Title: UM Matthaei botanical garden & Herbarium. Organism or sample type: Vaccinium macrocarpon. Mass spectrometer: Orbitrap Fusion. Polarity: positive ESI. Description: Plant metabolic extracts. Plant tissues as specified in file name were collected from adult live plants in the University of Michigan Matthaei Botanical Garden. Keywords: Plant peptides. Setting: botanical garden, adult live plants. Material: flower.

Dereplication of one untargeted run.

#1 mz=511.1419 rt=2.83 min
dominant [50-100%]: m/z 349.089 [C15H18NaO8+],511.143 [C21H28NaO13+ (precursor)]
major [15-50%]: m/z 347.095 [C12H20NaO10+]
minor [4-15%]: m/z 317.082,335.313,335.349,335.409
trace [0-4%]: m/z 63.046,82.938,185.042,207.230,273.133,279.946
Call: Likely formula C21H28O13 ([M+Na]+, ion C21H28NaO13+). Confidence 0.96.

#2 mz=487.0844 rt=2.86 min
dominant [50-100%]: m/z 335.037 [C13H12NaO9+],487.085 [C21H20NaO12+ (precursor)]
minor [4-15%]: m/z 317.028 [C13H10NaO8+]
trace [0-4%]: m/z 102.886,163.039,407.773,410.015
Call: The ion is C21H20NaO12+. Confidence 0.94.

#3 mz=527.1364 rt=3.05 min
dominant [50-100%]: m/z 365.084 [C15H18NaO9+],527.136 [C21H28NaO14+ (precursor)]
minor [4-15%]: m/z 185.042 [C6H10NaO5+],335.282
trace [0-4%]: m/z 53.994,55.964,326.172,335.246,335.322
Call: Likely formula C21H28O14 ([M+Na]+, ion C21H28NaO14+). Confidence 0.94.

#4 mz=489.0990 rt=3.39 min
dominant [50-100%]: m/z 309.036,471.090 [C21H20NaO11+ loss of H2O],489.100 [C21H22NaO12+ (precursor)]
major [15-50%]: m/z 327.048 [C15H12NaO7+]
minor [4-15%]: m/z 105.122,126.168,147.046,185.042 [C6H10NaO5+],301.071 [C16H13O6+],335.286,346.960
trace [0-4%]: m/z 75.018,136.013
Call: Likely formula C21H22O12 ([M+Na]+, ion C21H22NaO12+). Confidence 0.96.

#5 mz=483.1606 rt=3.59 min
dominant [50-100%]: m/z 102.055 [C4H8NO2+],174.055 [C10H8NO2+],216.065 [C12H10NO3+],321.108 [C15H17N2O6+]
major [15-50%]: m/z 146.060 [C9H8NO+],148.060 [C5H10NO4+],188.070 [C11H10NO2+],275.102 [C14H15N2O4+],289.082 [C14H13N2O5+],303.098 [C15H15N2O5+],317.113 [C16H17N2O5+],363.118 [C14H21NO10+•]
minor [4-15%]: m/z 70.029 [C3H4NO+],85.029 [C4H5O2+],192.065 [C10H10NO3+],212.071 [C13H10NO2+],240.065 [C14H10NO3+],243.076 [C13H11N2O3+],254.081 [C15H12NO3+],261.087 [C13H13N2O4+],285.086,345.108 [C17H17N2O6+]
Call: Likely formula C21H26N2O11 ([M+H]+, ion C21H27N2O11+). Confidence 0.99.
